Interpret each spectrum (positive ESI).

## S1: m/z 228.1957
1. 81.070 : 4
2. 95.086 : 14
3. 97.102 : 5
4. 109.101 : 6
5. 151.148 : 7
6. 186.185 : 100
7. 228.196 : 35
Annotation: C13H26NO2+; most likely C13H25NO2 as [M+H]+. No structure assigned. Estimated probability 0.96. tR 9.9 min.
Peak formulas, by exact mass: 95.086 C7H11+; 97.102 C7H13+; 109.101 C8H13+; 151.148 C11H19+ loss of C2H7NO2; 186.185 C11H24NO+ loss of C2H2O; 228.196 C13H26NO2+ (precursor)
Structure candidates for C13H25NO2 [M+H]+, most likely first: N-(9-methyl-8-oxodecyl)acetamide, CC(=O)NCCCCCCCC(=O)C(C)C: 0.14; N-(10-oxoundecyl)acetamide, CC(=O)CCCCCCCCCNC(C)=O: 0.13; CCCC(O)CC1CCCC(CC(C)=O)N1: 0.12; N-(8-oxoundecyl)acetamide, CCCC(=O)CCCCCCCNC(C)=O: 0.04; none of these: 0.57

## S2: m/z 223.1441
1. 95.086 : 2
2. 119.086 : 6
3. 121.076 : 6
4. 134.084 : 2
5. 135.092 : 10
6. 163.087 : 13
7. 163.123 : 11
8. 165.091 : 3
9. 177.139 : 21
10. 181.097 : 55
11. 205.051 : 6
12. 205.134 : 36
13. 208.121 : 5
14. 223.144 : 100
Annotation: Composition C12H19N2O2+; not identified further. Estimated probability 0.99. tR 9.9 min.
Peak formulas, by exact mass: 95.086 C7H11+; 119.086 C9H11+; 121.076 C7H9N2+; 135.092 C8H11N2+ loss of C4H8O2; 163.087 C9H11N2O+ loss of C3H8O; 163.123 C10H15N2+ loss of C2H4O2; 177.139 C11H17N2+ loss of CH2O2; 181.097 C9H13N2O2+ loss of C3H6; 205.134 C12H17N2O+ loss of H2O; 223.144 C12H19N2O2+ (precursor)

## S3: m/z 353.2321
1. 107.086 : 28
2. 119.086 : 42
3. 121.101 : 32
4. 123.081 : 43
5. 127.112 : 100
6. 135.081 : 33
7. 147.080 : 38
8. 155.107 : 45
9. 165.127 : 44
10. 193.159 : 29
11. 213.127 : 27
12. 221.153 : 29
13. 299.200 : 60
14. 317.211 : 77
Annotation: Composition C20H33O5+; not identified further. Estimated probability 0.93. tR 10.1 min.
Peak formulas, by exact mass: 107.086 C8H11+; 119.086 C9H11+; 121.101 C9H13+; 123.081 C8H11O+; 127.112 C8H15O+; 135.081 C9H11O+; 147.080 C10H11O+; 155.107 C9H15O2+; 165.127 C11H17O+; 193.159 C13H21O+; 221.153 C14H21O2+; 299.200 C20H27O2+ loss of 3 H2O; 317.211 C20H29O3+ loss of 2 H2O

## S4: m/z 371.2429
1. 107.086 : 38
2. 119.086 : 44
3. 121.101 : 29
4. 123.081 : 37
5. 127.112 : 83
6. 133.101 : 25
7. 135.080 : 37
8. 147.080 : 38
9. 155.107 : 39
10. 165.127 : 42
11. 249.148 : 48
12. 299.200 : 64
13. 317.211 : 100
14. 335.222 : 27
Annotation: C20H35O6+; most likely C20H34O6 as [M+H]+. No structure assigned. Estimated probability 0.94. tR 10.0 min.
Peak formulas, by exact mass: 107.086 C8H11+; 119.086 C9H11+; 121.101 C9H13+; 123.081 C8H11O+; 127.112 C8H15O+; 133.101 C10H13+; 135.080 C9H11O+; 147.080 C10H11O+; 155.107 C9H15O2+; 165.127 C11H17O+; 299.200 C20H27O2+ loss of H8O4; 317.211 C20H29O3+ loss of 3 H2O; 335.222 C20H31O4+ loss of 2 H2O

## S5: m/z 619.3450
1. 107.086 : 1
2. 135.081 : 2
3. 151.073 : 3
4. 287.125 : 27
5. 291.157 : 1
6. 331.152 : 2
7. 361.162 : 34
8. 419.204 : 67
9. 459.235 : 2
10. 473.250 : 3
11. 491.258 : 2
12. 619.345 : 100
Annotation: C32H52NaO10+; most likely C32H52O10 as [M+Na]+. No structure assigned. Estimated probability 0.90. tR 10.1 min.
Peak formulas, by exact mass: 151.073 C7H12NaO2+; 287.125 C15H20NaO4+; 361.162 C18H26NaO6+; 419.204 C21H32NaO7+; 619.345 C32H52NaO10+ (precursor)

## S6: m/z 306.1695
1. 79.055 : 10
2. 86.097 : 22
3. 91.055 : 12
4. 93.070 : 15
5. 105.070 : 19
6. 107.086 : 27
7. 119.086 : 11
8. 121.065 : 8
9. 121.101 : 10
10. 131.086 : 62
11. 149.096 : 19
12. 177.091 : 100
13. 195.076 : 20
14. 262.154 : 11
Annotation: Composition C17H24NO4+; not identified further. Estimated probability 0.95. tR 10.1 min.
Peak formulas, by exact mass: 79.055 C6H7+; 86.097 C5H12N+; 91.055 C7H7+; 93.070 C7H9+; 105.070 C8H9+; 107.086 C8H11+; 119.086 C9H11+; 121.065 C8H9O+; 121.101 C9H13+; 131.086 C10H11+; 149.096 C10H13O+; 177.091 C11H13O2+

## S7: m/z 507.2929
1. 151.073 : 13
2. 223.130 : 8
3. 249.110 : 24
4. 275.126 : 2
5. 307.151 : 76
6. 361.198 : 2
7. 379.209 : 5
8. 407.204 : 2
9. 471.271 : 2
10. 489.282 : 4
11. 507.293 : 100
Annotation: C26H44NaO8+; most likely C26H44O8 as [M+Na]+. No structure assigned. Estimated probability 0.98. tR 10.1 min.
Peak formulas, by exact mass: 151.073 C7H12NaO2+; 223.130 C11H20NaO3+; 249.110 C12H18NaO4+; 307.151 C15H24NaO5+; 379.209 C19H32NaO6+; 489.282 C26H42NaO7+ loss of H2O; 507.293 C26H44NaO8+ (precursor)

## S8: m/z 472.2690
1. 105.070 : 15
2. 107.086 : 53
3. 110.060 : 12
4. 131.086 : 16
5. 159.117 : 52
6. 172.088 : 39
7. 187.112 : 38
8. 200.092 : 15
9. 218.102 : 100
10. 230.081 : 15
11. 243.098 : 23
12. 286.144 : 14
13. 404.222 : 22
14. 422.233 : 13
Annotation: Composition C27H38NO6+; not identified further. Estimated probability 0.97. tR 9.5 min.
Peak formulas, by exact mass: 105.070 C8H9+; 107.086 C8H11+; 110.060 C6H8NO+; 131.086 C10H11+; 159.117 C12H15+; 172.088 C12H12O+•; 187.112 C13H15O+; 200.092 C9H14NO4+; 218.102 C9H16NO5+; 230.081 C13H12NO3+; 286.144 C17H20NO3+; 404.222 C26H30NO3+ loss of CH8O3; 422.233 C26H32NO4+ loss of CH6O2

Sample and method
Organism or sample type: Streptomyces scabies
MS platform: Q Exactive
Run details: genotype: knockout; medium: YMS; extract: methanol
Dataset: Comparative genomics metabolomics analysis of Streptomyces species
